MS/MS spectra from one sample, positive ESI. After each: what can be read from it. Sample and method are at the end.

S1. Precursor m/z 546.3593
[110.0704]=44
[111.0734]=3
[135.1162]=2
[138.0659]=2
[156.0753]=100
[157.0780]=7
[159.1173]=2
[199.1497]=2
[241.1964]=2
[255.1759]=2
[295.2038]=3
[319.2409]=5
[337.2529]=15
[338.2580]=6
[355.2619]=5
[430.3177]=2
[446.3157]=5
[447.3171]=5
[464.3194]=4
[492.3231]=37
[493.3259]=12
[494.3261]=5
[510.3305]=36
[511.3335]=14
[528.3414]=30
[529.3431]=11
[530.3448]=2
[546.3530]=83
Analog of His-HDCA (CC(CCC(=O)NC(Cc1c[nH]cn1)C(=O)O)C1CCC2C3CC(O)C4CC(O)CCC4(C)C3CCC12C); mass difference +15.9949, +O. 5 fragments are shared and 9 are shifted. So [M+H]+ of C30H47N3O6. Treat the relationship as a lead only. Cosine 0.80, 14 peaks. Retention 4.5 min.
Peaks: 110.0704 = C5H8N3+; 135.1162 = C10H15+; 156.0753 = C6H10N3O2+; 546.3530 = C30H48N3O6+ precursor

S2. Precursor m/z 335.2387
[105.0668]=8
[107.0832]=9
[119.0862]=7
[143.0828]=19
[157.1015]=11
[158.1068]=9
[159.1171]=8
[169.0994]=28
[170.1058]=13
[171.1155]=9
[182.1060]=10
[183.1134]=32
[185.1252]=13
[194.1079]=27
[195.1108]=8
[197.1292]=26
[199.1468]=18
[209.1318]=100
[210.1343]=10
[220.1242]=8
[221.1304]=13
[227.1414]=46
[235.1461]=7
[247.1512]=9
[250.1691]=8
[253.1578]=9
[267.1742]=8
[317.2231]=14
Ion formula C24H31O+; adduct and structure open. May be an in-source fragment. Retention 5.1 min.
Peaks: 107.0832 = C8H11+; 143.0828 = C11H11+; 169.0994 = C13H13+; 170.1058 = C13H14+•; 171.1155 = C13H15+; 194.1079 = C15H14+•; 197.1292 = C15H17+; 199.1468 = C15H19+; 209.1318 = C16H17+; 221.1304 = C17H17+; 227.1414 = C16H19O+; 235.1461 = C18H19+; 253.1578 = C18H21O+ (loss of C6H10); 317.2231 = C24H29+ (loss of H2O)

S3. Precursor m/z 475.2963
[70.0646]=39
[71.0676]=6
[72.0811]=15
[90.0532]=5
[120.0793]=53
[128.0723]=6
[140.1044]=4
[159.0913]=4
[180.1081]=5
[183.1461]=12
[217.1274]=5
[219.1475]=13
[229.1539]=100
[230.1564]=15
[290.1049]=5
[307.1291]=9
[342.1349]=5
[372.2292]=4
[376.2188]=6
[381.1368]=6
Likely formula C25H38N4O5 ([M+H]+, ion C25H39N4O5+). Likely class: Polypeptides. Retention 4.0 min.
Peaks: 70.0646 = C4H8N+; 72.0811 = C4H10N+; 90.0532 = C3H8NO2+; 120.0793 = C8H10N+; 183.1461 = C10H19N2O+; 217.1274 = C8H17N4O3+; 219.1475 = C13H19N2O+; 229.1539 = C11H21N2O3+; 376.2188 = C20H30N3O4+ (loss of C5H9NO)
Chance of each structure for C25H38N4O5 [M+H]+: CCC(C)C(NC(=O)C1CCCN1C(=O)C(Cc1ccccc1)NC(=O)C(N)C(C)C)C(=O)O (in silico) (8%); CC(C)CC(NC(=O)C1CCCN1C(=O)C(Cc1ccccc1)NC(=O)C(N)C(C)C)C(=O)O (in silico) (7%); not listed (85%)

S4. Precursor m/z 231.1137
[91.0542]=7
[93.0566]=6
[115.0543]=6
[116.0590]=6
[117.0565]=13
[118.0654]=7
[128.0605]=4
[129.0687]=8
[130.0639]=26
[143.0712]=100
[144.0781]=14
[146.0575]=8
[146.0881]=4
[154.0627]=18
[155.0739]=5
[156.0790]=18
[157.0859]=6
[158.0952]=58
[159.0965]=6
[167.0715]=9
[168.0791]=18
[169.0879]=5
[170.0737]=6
Level 2: Tetrahydroharman-3-carboxylic acid | C13H14N2O2 | [M+H]+ | CC1NC(C(=O)O)Cc2c1[nH]c1ccccc21. (Harmala alkaloids). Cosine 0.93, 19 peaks. Retention 3.0 min.
Peaks: 91.0542 = C7H7+; 117.0565 = C8H7N+•; 129.0687 = C10H9+; 130.0639 = C9H8N+ indolylmethyl (quinolinium); 143.0712 = C10H9N+•; 144.0781 = C10H10N+ (loss of C3H5NO2); 146.0575 = C9H8NO+ (loss of C4H7NO); 154.0627 = C11H8N+ (loss of C2H7NO2); 156.0790 = C11H10N+ (loss of C2H5NO2); 158.0952 = C11H12N+ (loss of C2H3NO2); 168.0791 = C12H10N+ (loss of CH5NO2)

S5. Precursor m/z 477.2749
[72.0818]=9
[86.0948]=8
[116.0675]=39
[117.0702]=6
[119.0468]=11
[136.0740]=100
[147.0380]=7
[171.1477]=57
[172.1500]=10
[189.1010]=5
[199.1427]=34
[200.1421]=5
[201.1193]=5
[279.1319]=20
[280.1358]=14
Likely formula C24H36N4O6 ([M+H]+, ion C24H37N4O6+). Retention 3.2 min.
Peaks: 86.0948 = C5H12N+; 136.0740 = C8H10NO+; 147.0380 = C4H7N2O4+; 171.1477 = C9H19N2O+; 189.1010 = C11H13N2O+; 199.1427 = C10H19N2O2+; 200.1421 = C14H18N+; 279.1319 = C14H19N2O4+
Chance of each structure for C24H36N4O6 [M+H]+: CC(C)C(N)C(=O)NC(C(=O)NC(Cc1ccc(O)cc1)C(=O)N1CCCC1C(=O)O)C(C)C (in silico) (22%); not listed (78%)

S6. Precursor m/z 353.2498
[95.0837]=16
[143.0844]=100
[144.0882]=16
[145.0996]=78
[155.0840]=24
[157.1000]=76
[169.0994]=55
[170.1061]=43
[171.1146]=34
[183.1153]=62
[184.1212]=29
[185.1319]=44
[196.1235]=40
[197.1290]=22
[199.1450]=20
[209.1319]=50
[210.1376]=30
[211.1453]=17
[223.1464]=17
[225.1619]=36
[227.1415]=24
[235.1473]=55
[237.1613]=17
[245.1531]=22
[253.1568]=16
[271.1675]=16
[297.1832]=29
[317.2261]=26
Ion formula C24H33O2+; adduct and structure open. Likely class: Steroids and steroid derivatives. May be an in-source fragment. Retention 5.1 min.
Peaks: 95.0837 = C7H11+; 143.0844 = C11H11+; 145.0996 = C11H13+; 155.0840 = C12H11+; 157.1000 = C12H13+; 169.0994 = C13H13+; 170.1061 = C13H14+•; 171.1146 = C13H15+; 183.1153 = C14H15+; 185.1319 = C14H17+; 196.1235 = C15H16+•; 197.1290 = C15H17+; 199.1450 = C15H19+; 210.1376 = C16H18+•; 211.1453 = C16H19+; 223.1464 = C17H19+; 225.1619 = C17H21+; 227.1415 = C16H19O+; 235.1473 = C18H19+; 237.1613 = C18H21+; 253.1568 = C18H21O+; 271.1675 = C18H23O2+ (loss of C6H10); 297.1832 = C20H25O2+ (loss of C4H8)

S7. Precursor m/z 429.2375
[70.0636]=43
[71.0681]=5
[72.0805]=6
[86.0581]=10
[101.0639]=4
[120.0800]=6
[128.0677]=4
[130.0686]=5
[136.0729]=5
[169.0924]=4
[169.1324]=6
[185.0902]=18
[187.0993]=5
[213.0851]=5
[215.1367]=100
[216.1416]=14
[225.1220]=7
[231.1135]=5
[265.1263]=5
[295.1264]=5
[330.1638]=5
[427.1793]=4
Likely formula C19H32N4O7 ([M+H]+, ion C19H33N4O7+). Likely class: Polypeptides. Retention 2.8 min.
Peaks: 70.0636 = C4H8N+; 72.0805 = C4H10N+; 86.0581 = C4H8NO+; 120.0800 = C8H10N+; 169.1324 = C9H17N2O+; 185.0902 = C8H13N2O3+; 213.0851 = C9H13N2O4+; 215.1367 = C10H19N2O3+; 225.1220 = C11H17N2O3+; 295.1264 = C14H19N2O5+
Chance of each structure for C19H32N4O7 [M+H]+: CC(C)C(N)C(=O)NC(CC(=O)O)C(=O)N1CCCC1C(=O)NC(C(=O)O)C(C)C (in silico) (22%); not listed (78%)

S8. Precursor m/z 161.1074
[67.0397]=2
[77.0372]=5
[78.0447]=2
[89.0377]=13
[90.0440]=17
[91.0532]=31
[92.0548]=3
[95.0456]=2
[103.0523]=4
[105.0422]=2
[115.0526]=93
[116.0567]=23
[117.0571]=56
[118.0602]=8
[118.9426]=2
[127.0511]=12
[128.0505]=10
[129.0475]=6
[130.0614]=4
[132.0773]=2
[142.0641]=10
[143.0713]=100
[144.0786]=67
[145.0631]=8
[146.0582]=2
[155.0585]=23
Ion formula C10H13N2+; adduct and structure open. Likely class: Indoles and derivatives. Retention 2.7 min.
Peaks: 77.0372 = C6H5+ (loss of C4H8N2); 89.0377 = C7H5+ (loss of C3H8N2); 91.0532 = C7H7+ (loss of C3H6N2); 103.0523 = C8H7+ (loss of C2H6N2); 115.0526 = C9H7+ (loss of CH6N2); 117.0571 = C8H7N+•; 143.0713 = C10H9N+•; 144.0786 = C10H10N+ (loss of NH3)

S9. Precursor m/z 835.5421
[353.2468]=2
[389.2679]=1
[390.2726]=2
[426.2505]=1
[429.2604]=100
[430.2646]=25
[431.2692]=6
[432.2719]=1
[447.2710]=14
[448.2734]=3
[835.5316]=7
Ion formula C48H76NaO10+; adduct and structure open. Likely class: Steroids and steroid derivatives. Retention 5.1 min.
Peaks: 429.2604 = C26H37O5+; 447.2710 = C26H39O6+; 835.5316 = C48H76NaO10+ precursor
Chance of each structure for C24H38O5 [2M+Na]+: 7-Ketodeoxycholic acid, CC(CCC(=O)O)C1CCC2C3C(=O)CC4CC(O)CCC4(C)C3CC(O)C12C (30%); not listed (70%)

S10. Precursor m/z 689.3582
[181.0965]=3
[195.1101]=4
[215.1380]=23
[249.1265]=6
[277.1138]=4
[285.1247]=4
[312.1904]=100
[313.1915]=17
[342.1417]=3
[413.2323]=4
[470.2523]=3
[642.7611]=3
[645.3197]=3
Likely formula C33H48N6O10 ([M+H]+, ion C33H49N6O10+). Likely class: Polypeptides. Retention 3.6 min.
Peaks: 215.1380 = C10H19N2O3+
Chance of each structure for C33H48N6O10 [M+H]+: CC(C)C(NC(=O)C1CCCN1C(=O)C1CCCN1C(=O)C(NC(=O)C(Cc1ccccc1)NC(=O)C(N)CCC(=O)O)C(C)O)C(=O)O (in silico) (21%); not listed (79%)

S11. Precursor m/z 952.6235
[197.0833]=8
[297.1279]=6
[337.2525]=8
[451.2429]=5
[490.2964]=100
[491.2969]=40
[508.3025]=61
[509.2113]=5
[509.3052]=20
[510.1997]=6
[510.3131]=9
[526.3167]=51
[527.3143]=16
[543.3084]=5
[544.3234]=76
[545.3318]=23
Unknown. Retention 5.1 min.

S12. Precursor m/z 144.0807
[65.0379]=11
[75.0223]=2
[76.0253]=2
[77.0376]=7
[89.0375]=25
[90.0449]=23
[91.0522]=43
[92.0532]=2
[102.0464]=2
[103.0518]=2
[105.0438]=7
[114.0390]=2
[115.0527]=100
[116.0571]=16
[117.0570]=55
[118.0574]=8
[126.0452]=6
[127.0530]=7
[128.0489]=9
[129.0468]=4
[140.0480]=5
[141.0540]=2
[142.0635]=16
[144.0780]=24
Ion formula C10H10N+; adduct and structure open. Likely class: Indoles and derivatives. Possibly an in-source product of S8. Retention 2.7 min.
Peaks: 65.0379 = C5H5+ (loss of C5H5N); 77.0376 = C6H5+ (loss of C4H5N); 89.0375 = C7H5+ (loss of C3H5N); 90.0449 = C7H6+•; 91.0522 = C7H7+ (loss of C3H3N); 115.0527 = C9H7+ (loss of CH3N); 117.0570 = C8H7N+•; 127.0530 = C10H7+ (loss of NH3); 128.0489 = C9H6N+ (loss of CH4); 144.0780 = C10H10N+ precursor

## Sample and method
Sample origin: Homo sapiens
Mass spectrometer: maXis
Material: feces
Clinical group: Crohn's disease
Study: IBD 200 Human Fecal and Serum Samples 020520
